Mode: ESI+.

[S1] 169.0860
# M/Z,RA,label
81.0700,0.078,C6H9+ (loss of C3H4O3)
85.0284,0.165,C4H5O2+ (loss of C5H8O)
95.0856,0.041,C7H11+ (loss of C2H2O3)
109.0649,0.065,C7H9O+ (loss of C2H4O2)
109.1013,0.080,
123.0441,1.000,C7H7O2+ (loss of C2H6O)
123.0803,0.060,C8H11O+ (loss of CH2O2)
124.0476,0.059,
127.0390,0.290,C6H7O3+ (loss of C3H6)
127.0752,0.061,C7H11O2+ (loss of C2H2O)
133.1013,0.110,
151.0754,0.546,C9H11O2+ (loss of H2O)
151.1116,0.079,
169.0860,0.913,C9H13O3+ (precursor)
-> Likely formula C9H12O3 ([M+H]+, ion C9H13O3+). Confidence 0.95. Eluted at 4.4 min.
Candidates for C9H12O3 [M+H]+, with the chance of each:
  5-acetyl-2,6-dimethyl-2,3-dihydropyran-4-one, CC(=O)C1=C(C)OC(C)CC1=O (0.21)
  2-acetyl-3-hydroxy-5-methylcyclohex-2-en-1-one, CC(=O)C1=C(O)CC(C)CC1=O (0.12)
  none of these (0.67)

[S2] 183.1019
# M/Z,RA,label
83.0482,0.027,C5H7O+
95.0856,0.030,C7H11+ (loss of C3H4O3)
99.0441,0.029,C5H7O2+ (loss of C5H8O)
111.0441,0.096,C6H7O2+ (loss of C4H8O)
113.9637,0.046,
119.0856,0.026,C9H11+ (loss of CH2O2 + H2O)
123.0441,0.159,C7H7O2+ (loss of C3H8O)
123.0804,0.030,C8H11O+ (loss of C2H4O2)
125.0598,0.099,C7H9O2+ (loss of C3H6O)
139.0754,0.134,C8H11O2+ (loss of C2H4O)
141.0547,0.421,C7H9O3+ (loss of C3H6)
151.0754,0.349,C9H11O2+ (loss of CH4O)
152.0788,0.026,
165.0548,0.030,
165.0911,0.160,C10H13O2+ (loss of H2O)
166.0848,0.029,
167.0704,0.084,C9H11O3+ (loss of CH4)
183.1016,1.000,C10H15O3+ (precursor)
-> Likely formula C10H14O3 ([M+H]+, ion C10H15O3+). Confidence 0.96. Eluted at 4.7 min.

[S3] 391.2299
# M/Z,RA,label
177.0883,1.000,C7H9N6+
207.0989,0.868,C8H11N6O+
253.1409,0.049,
283.1514,0.391,
-> Hexa(methoxymethyl)melamine, C15H30N6O6, [M+H]+, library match (level 2). SMILES COCN(COC)c1nc(N(COC)COC)nc(N(COC)COC)n1. Eluted at 4.3 min.

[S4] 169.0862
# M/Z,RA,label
67.0544,0.045,C5H7+
81.0700,0.101,C6H9+ (loss of C3H4O3)
85.0284,0.177,C4H5O2+ (loss of C5H8O)
91.0543,0.046,C7H7+ (loss of C2H6O3)
95.0856,0.046,C7H11+ (loss of C2H2O3)
105.0700,0.062,C8H9+ (loss of CH2O2 + H2O)
107.0856,0.098,C8H11+ (loss of CH2O3)
109.0648,0.066,C7H9O+ (loss of C2H4O2)
109.1013,0.202,
123.0442,0.075,C7H7O2+ (loss of C2H6O)
123.0805,0.067,C8H11O+ (loss of CH2O2)
123.1169,0.045,
127.0391,0.297,C6H7O3+ (loss of C3H6)
127.0754,0.064,C7H11O2+ (loss of C2H2O)
133.1013,0.332,
151.0754,0.587,C9H11O2+ (loss of H2O)
151.1117,0.201,
169.0860,1.000,C9H13O3+ (precursor)
-> Likely formula C9H12O3 ([M+H]+, ion C9H13O3+). Confidence 0.96. Eluted at 4.7 min.
Candidates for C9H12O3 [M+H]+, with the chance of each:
  5-acetyl-2,6-dimethyl-2,3-dihydropyran-4-one, CC(=O)C1=C(C)OC(C)CC1=O (0.21)
  2-acetyl-3-hydroxy-5-methylcyclohex-2-en-1-one, CC(=O)C1=C(O)CC(C)CC1=O (0.12)
  none of these (0.67)

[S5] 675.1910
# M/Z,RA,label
69.0336,0.310,C4H5O+
193.0497,0.225,C10H9O4+
395.0759,0.285,C21H15O8+
413.0868,0.243,C21H17O9+
455.0973,1.000,C23H19O10+
473.1099,0.345,
519.1287,0.342,
537.1396,0.345,C28H25O11+
561.1389,0.344,C30H25O11+
565.1331,0.196,C29H25O12+
579.1495,0.775,C30H27O12+ (loss of C2H8O4)
597.1603,0.917,C30H29O13+ (loss of C2H6O3)
598.1633,0.197,
615.1700,0.761,C30H31O14+ (loss of C2H4O2)
639.1703,0.863,C32H31O14+ (loss of 2 H2O)
640.1737,0.196,
657.1811,0.623,C32H33O15+ (loss of H2O)
675.1902,0.596,C32H35O16+ (precursor)
-> Likely formula C32H34O16 ([M+H]+, ion C32H35O16+). Confidence 0.95. Eluted at 4.5 min.
Candidates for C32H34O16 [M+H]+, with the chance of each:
  COC(=O)C1(C(O)C(C)CC(=O)O)CC(=O)c2c(ccc(-c3ccc(O)c4c3OC(C(=O)OC)(C(O)C(C)CC(=O)O)CC4=O)c2O)O1 (0.22)
  COC(=O)C1(C(O)C(C)CC(=O)O)CC(=O)c2c(ccc(-c3ccc4c(c3O)C(=O)CC(C(=O)OC)(C(O)C(C)CC(=O)O)O4)c2O)O1 (0.10)
  none of these (0.68)

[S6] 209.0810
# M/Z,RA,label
69.0336,0.294,C4H5O+
105.0700,0.075,C8H9+
123.0441,0.259,C7H7O2+ (loss of C4H6O2)
123.0805,0.042,C8H11O+ (loss of C3H2O3)
131.0493,0.025,C9H7O+ (loss of C2H6O3)
133.0649,0.070,C9H9O+ (loss of C2H4O3)
135.0442,0.034,C8H7O2+ (loss of C3H6O2)
135.0805,0.109,C9H11O+ (loss of C2H2O3)
137.0962,0.025,C9H13O+ (loss of C2O3)
149.0598,0.091,C9H9O2+ (loss of C2H4O2)
150.0677,0.024,
159.0441,0.046,C10H7O2+ (loss of CH6O2)
163.0754,0.172,C10H11O2+ (loss of CH2O2)
165.0910,0.063,C10H13O2+ (loss of CO2)
167.0703,0.044,C9H11O3+ (loss of C2H2O)
177.0546,0.058,C10H9O3+ (loss of CH4O)
191.0704,0.191,C11H11O3+ (loss of H2O)
209.0809,1.000,C11H13O4+ (precursor)
-> Composition C11H13O4+; not identified further. Confidence 1.00. Eluted at 4.6 min.

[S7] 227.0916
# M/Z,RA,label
123.0441,0.101,C7H7O2+
141.0547,0.100,C7H9O3+ (loss of C4H6O2)
151.0754,0.225,C9H11O2+ (loss of C2H4O3)
165.0547,0.112,C9H9O3+ (loss of C2H6O2)
167.0339,0.061,C8H7O4+ (loss of C3H8O)
167.0703,0.073,C9H11O3+ (loss of C2H4O2)
177.0546,0.046,C10H9O3+ (loss of CH6O2)
183.0653,1.000,C9H11O4+ (loss of C2H4O)
184.0687,0.043,
209.0810,0.139,C11H13O4+ (loss of H2O)
227.0914,0.974,C11H15O5+ (precursor)
-> Likely formula C11H14O5 ([M+H]+, ion C11H15O5+). Confidence 0.99. Eluted at 4.9 min.
Candidates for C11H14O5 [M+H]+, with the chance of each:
  pyrenocine B, COc1cc(=O)oc(C)c1C(=O)CC(C)O (0.21)
  Isochlamydosporol, COc1cc(=O)oc2c1C(O)OC(C)C2C (0.09)
  none of these (0.70)

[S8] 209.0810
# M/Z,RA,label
69.0336,0.313,C4H5O+
103.0543,0.025,C8H7+
105.0700,0.078,C8H9+
123.0441,0.299,C7H7O2+ (loss of C4H6O2)
123.0805,0.046,C8H11O+ (loss of C3H2O3)
131.0492,0.028,C9H7O+ (loss of C2H6O3)
133.0649,0.079,C9H9O+ (loss of C2H4O3)
135.0441,0.038,C8H7O2+ (loss of C3H6O2)
135.0805,0.120,C9H11O+ (loss of C2H2O3)
137.0962,0.029,C9H13O+ (loss of C2O3)
149.0598,0.091,C9H9O2+ (loss of C2H4O2)
159.0441,0.051,C10H7O2+ (loss of CH6O2)
163.0754,0.194,C10H11O2+ (loss of CH2O2)
165.0911,0.063,C10H13O2+ (loss of CO2)
167.0703,0.039,C9H11O3+ (loss of C2H2O)
177.0547,0.059,C10H9O3+ (loss of CH4O)
191.0704,0.196,C11H11O3+ (loss of H2O)
209.0809,1.000,C11H13O4+ (precursor)
-> Composition C11H13O4+; not identified further. Confidence 1.00. Eluted at 4.4 min.

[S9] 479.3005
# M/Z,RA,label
67.0545,0.120,C5H7+
85.0648,0.371,C5H9O+
113.0597,0.301,C6H9O2+
147.1169,0.164,C11H15+
177.0896,0.124,
207.1012,0.282,C12H15O3+
223.1481,0.184,C17H19+
265.1589,0.182,
283.1695,0.842,
285.1852,0.461,C19H25O2+
301.1798,1.000,C19H25O3+
303.1956,0.577,C19H27O3+
319.1900,0.157,C19H27O4+
403.2482,0.257,C24H35O5+ (loss of C3H8O2)
443.2792,0.259,C27H39O5+ (loss of 2 H2O)
461.2898,0.783,C27H41O6+ (loss of H2O)
462.2937,0.133,
479.3049,0.271,C27H43O7+ (precursor)
-> Likely formula C27H42O7 ([M+H]+, ion C27H43O7+). Class: Steroids and steroid derivatives. Confidence 0.92. Eluted at 4.8 min.

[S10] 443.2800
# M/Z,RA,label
85.0648,0.373,C5H9O+
113.0597,0.335,C6H9O2+
123.0805,0.137,C8H11O+
245.1538,0.127,C16H21O2+
265.1590,0.162,C19H21O+
283.1695,1.000,C19H23O2+
284.1734,0.135,
285.1850,0.328,C19H25O2+
301.1801,0.228,C19H25O3+
311.2007,0.157,C21H27O2+
313.2162,0.152,C21H29O2+
367.2268,0.313,C24H31O3+ (loss of C3H8O2)
389.2479,0.155,C27H33O2+ (loss of 3 H2O)
407.2578,0.690,C27H35O3+ (loss of 2 H2O)
408.2611,0.129,
425.2685,0.767,C27H37O4+ (loss of H2O)
426.2723,0.140,
443.2790,0.729,C27H39O5+ (precursor)
-> Composition C27H39O5+; not identified further. Confidence 1.00. Eluted at 4.4 min.

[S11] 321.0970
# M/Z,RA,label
137.0235,0.209,C7H5O3+
149.0598,0.525,C9H9O2+
183.0656,0.102,C9H11O4+
189.0548,0.185,C11H9O3+
191.0704,0.140,C11H11O3+
193.0496,0.146,C10H9O4+
215.0705,0.159,C13H11O3+
217.0497,0.310,C12H9O4+
219.0654,0.322,C12H11O4+
233.0809,0.128,C13H13O4+ (loss of C3H4O3)
243.0654,0.260,C14H11O4+ (loss of C2H6O3)
247.0602,0.341,C13H11O5+ (loss of C3H6O2)
261.0760,1.000,C14H13O5+ (loss of C2H4O2)
275.0921,0.095,C15H15O5+ (loss of CH2O2)
285.1125,0.126,
289.0707,0.143,C15H13O6+ (loss of CH4O)
303.0865,0.206,C16H15O6+ (loss of H2O)
321.0970,0.281,C16H17O7+ (precursor)
-> Likely formula C16H16O7 ([M+H]+, ion C16H17O7+). Class: Benzopyrans. Confidence 0.93. Eluted at 4.8 min.
Candidates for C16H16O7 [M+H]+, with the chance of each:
  11-Deoxyblennolide D, COC(=O)C1(C2OC(=O)CC2C)CC(=O)c2c(O)cccc2O1 (0.14)
  Blennolide B, COC(=O)C12Oc3cccc(O)c3C(O)=C1C(=O)CC(C)C2O (0.12)
  none of these (0.74)

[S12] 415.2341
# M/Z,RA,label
58.0654,1.000,C3H8N+
86.0965,0.070,C5H12N+
115.0867,0.052,C5H11N2O+
132.0809,0.102,C9H10N+
171.1493,0.229,C9H19N2O+
188.0708,0.041,C11H10NO2+
189.1024,0.129,C11H13N2O+
199.1443,0.170,C10H19N2O2+
210.1603,0.040,C11H20N3O+
217.0973,0.139,C12H13N2O2+
238.1552,0.111,C12H20N3O2+
256.1810,0.212,C16H22N3+
302.1504,0.142,C16H20N3O3+
312.1707,0.517,C18H22N3O2+
313.1742,0.066,
330.1812,0.122,C18H24N3O3+ (loss of C4H7NO)
358.2127,0.091,C20H28N3O3+ (loss of C2H3NO)
415.2341,0.222,C22H31N4O4+ (precursor)
-> C22H30N4O4, seen as [M+H]+. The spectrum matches Tentoxin, CC(C)CC1NC(=O)C(C)N(C)C(=O)CNC(=O)C(=Cc2ccccc2)N(C)C1=O (MSI level 2). Isomers are not excluded. Belongs to Carboxylic acids and derivatives. Eluted at 4.5 min.

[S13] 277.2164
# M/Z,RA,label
67.0544,0.252,C5H7+
69.0700,0.124,C5H9+
79.0543,0.155,C6H7+
81.0700,0.260,C6H9+
93.0700,0.318,C7H9+
95.0856,0.402,C7H11+
107.0856,0.287,C8H11+
109.1013,0.406,C8H13+
119.0856,0.140,C9H11+
121.1013,0.270,C9H13+
133.1013,0.147,C10H13+
135.1170,0.266,C10H15+
147.1169,0.156,C11H15+
149.1326,0.199,C11H17+
231.0654,0.223,
259.0605,0.251,
259.2059,0.136,C18H27O+ (loss of H2O)
277.2166,1.000,C18H29O2+ (precursor)
-> Composition C18H29O2+; not identified further. Class: Fatty Acyls. Confidence 1.00. Eluted at 4.8 min.

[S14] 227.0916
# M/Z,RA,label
123.0441,0.105,C7H7O2+
141.0547,0.101,C7H9O3+ (loss of C4H6O2)
151.0753,0.222,C9H11O2+ (loss of C2H4O3)
165.0547,0.103,C9H9O3+ (loss of C2H6O2)
167.0339,0.054,C8H7O4+ (loss of C3H8O)
167.0703,0.073,C9H11O3+ (loss of C2H4O2)
177.0546,0.047,C10H9O3+ (loss of CH6O2)
183.0653,1.000,C9H11O4+ (loss of C2H4O)
184.0687,0.046,
209.0809,0.143,C11H13O4+ (loss of H2O)
227.0914,0.992,C11H15O5+ (precursor)
-> Composition C11H15O5+; not identified further. Confidence 1.00. Eluted at 4.7 min.

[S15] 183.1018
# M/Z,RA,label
55.0535,0.027,C4H7+
83.0481,0.031,
95.0856,0.031,C7H11+ (loss of C3H4O3)
99.0442,0.034,C5H7O2+ (loss of C5H8O)
111.0441,0.118,C6H7O2+ (loss of C4H8O)
113.9638,0.057,
123.0441,0.137,C7H7O2+ (loss of C3H8O)
123.0804,0.037,C8H11O+ (loss of C2H4O2)
125.0598,0.107,C7H9O2+ (loss of C3H6O)
127.0390,0.029,C6H7O3+ (loss of C4H8)
139.0755,0.144,C8H11O2+ (loss of C2H4O)
141.0547,0.056,C7H9O3+ (loss of C3H6)
151.0754,0.424,C9H11O2+ (loss of CH4O)
165.0547,0.035,
165.0911,0.144,C10H13O2+ (loss of H2O)
166.0851,0.035,
167.0703,0.090,C9H11O3+ (loss of CH4)
183.1017,1.000,C10H15O3+ (precursor)
-> Composition C10H15O3+; not identified further. Confidence 1.00. Eluted at 4.5 min.

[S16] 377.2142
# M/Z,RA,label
163.0727,0.391,C6H7N6+
177.0884,0.985,C7H9N6+
178.0923,0.041,
207.0990,1.000,C8H11N6O+
208.1024,0.050,
239.1252,0.136,
253.1409,0.053,
269.1358,0.202,
283.1515,0.320,C11H19N6O3+ (loss of C3H10O3)
-> C14H28N6O6, [M+H]+, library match (level 2). SMILES C(O)N(COC)c1nc(N(COC)COC)nc(N(COC)COC)n1 Stereochemistry is not determined. Eluted at 4.4 min.

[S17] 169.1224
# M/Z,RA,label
67.0543,0.091,C5H7+
81.0699,0.151,C6H9+ (loss of C4H8O2)
85.0284,0.143,C4H5O2+ (loss of C6H12)
91.0542,0.127,C7H7+ (loss of C3H10O2)
93.0699,0.077,C7H9+ (loss of C3H8O2)
105.0699,0.160,C8H9+ (loss of C2H8O2)
107.0855,0.284,C8H11+ (loss of C2H6O2)
109.1012,0.540,C8H13+ (loss of C2H4O2)
123.0441,0.335,
123.1168,0.093,C9H15+ (loss of CH2O2)
127.0390,0.249,
127.0753,0.054,C7H11O2+ (loss of C3H6)
133.1012,1.000,C10H13+ (loss of 2 H2O)
134.1045,0.075,
151.0393,0.069,
151.0754,0.486,
151.1117,0.593,C10H15O+ (loss of H2O)
169.1219,0.089,C10H17O2+ (precursor)
-> Composition C10H17O2+; not identified further. Class: Lactones. Confidence 1.00. Eluted at 4.5 min.

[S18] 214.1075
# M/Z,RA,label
57.0702,0.105,C4H9+
85.0648,0.067,C5H9O+
86.0965,0.066,C5H12N+
172.0968,1.000,C8H14NO3+ (loss of C2H2O)
173.1004,0.046,
214.1074,0.227,C10H16NO4+ (precursor)
-> Composition C10H16NO4+; not identified further. Confidence 1.00. Eluted at 4.8 min.

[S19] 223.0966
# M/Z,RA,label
123.0441,0.110,C7H7O2+
141.9587,0.034,
149.0598,0.088,C9H9O2+ (loss of C3H6O2)
159.9693,0.048,
163.0390,0.106,C9H7O3+ (loss of C3H8O)
163.0752,0.037,C10H11O2+ (loss of C2H4O2)
167.0340,0.240,C8H7O4+ (loss of C4H8)
177.0911,0.680,C11H13O2+ (loss of CH2O2)
178.0950,0.039,
179.1068,0.097,C11H15O2+ (loss of CO2)
181.0859,0.040,C10H13O3+ (loss of C2H2O)
183.1017,0.144,
187.0754,0.042,C12H11O2+ (loss of 2 H2O)
189.1026,0.036,
195.1017,0.081,C11H15O3+ (loss of CO)
205.0860,0.557,C12H13O3+ (loss of H2O)
206.0898,0.038,
223.0965,1.000,C12H15O4+ (precursor)
-> Likely formula C12H14O4 ([M+H]+, ion C12H15O4+). Confidence 0.95. Eluted at 4.9 min.
Candidates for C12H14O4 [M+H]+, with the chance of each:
  3-butyl-4,7-dihydroxy-3H-2-benzofuran-1-one, CCCCC1OC(=O)c2c(O)ccc(O)c21 (0.11)
  3-butyl-6,7-dihydroxy-3H-2-benzofuran-1-one, CCCCC1OC(=O)c2c1ccc(O)c2O (0.08)
  6,8-dihydroxy-3-propyl-3,4-dihydroisochromen-1-one, CCCC1Cc2cc(O)cc(O)c2C(=O)O1 (in silico) (0.05)
  none of these (0.76)

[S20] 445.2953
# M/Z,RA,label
85.0648,0.199,C5H9O+
95.0856,0.146,C7H11+
107.0856,0.143,C8H11+
109.1012,0.117,C8H13+
113.0597,0.171,C6H9O2+
185.1328,0.141,C14H17+
191.1068,0.216,C12H15O2+
267.1748,0.233,C19H23O+
285.1851,1.000,C19H25O2+
286.1888,0.144,
313.2165,0.120,C21H29O2+
369.2422,0.145,C24H33O3+ (loss of C3H8O2)
391.2636,0.140,C27H35O2+ (loss of 3 H2O)
409.2736,0.621,C27H37O3+ (loss of 2 H2O)
410.2785,0.125,
427.2845,0.769,C27H39O4+ (loss of H2O)
428.2874,0.166,
445.2955,0.844,C27H41O5+ (precursor)
-> Composition C27H41O5+; not identified further. Class: Steroids and steroid derivatives. Confidence 1.00. Eluted at 4.7 min.

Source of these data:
Organism or sample type: Alternaria
Instrument: Q Exactive
Extract: ethyl acetate
Material: fungal culture extract
Method: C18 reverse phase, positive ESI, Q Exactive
Time: 3 weeks
Data set: Chemical and Genetic Fungal Diversity
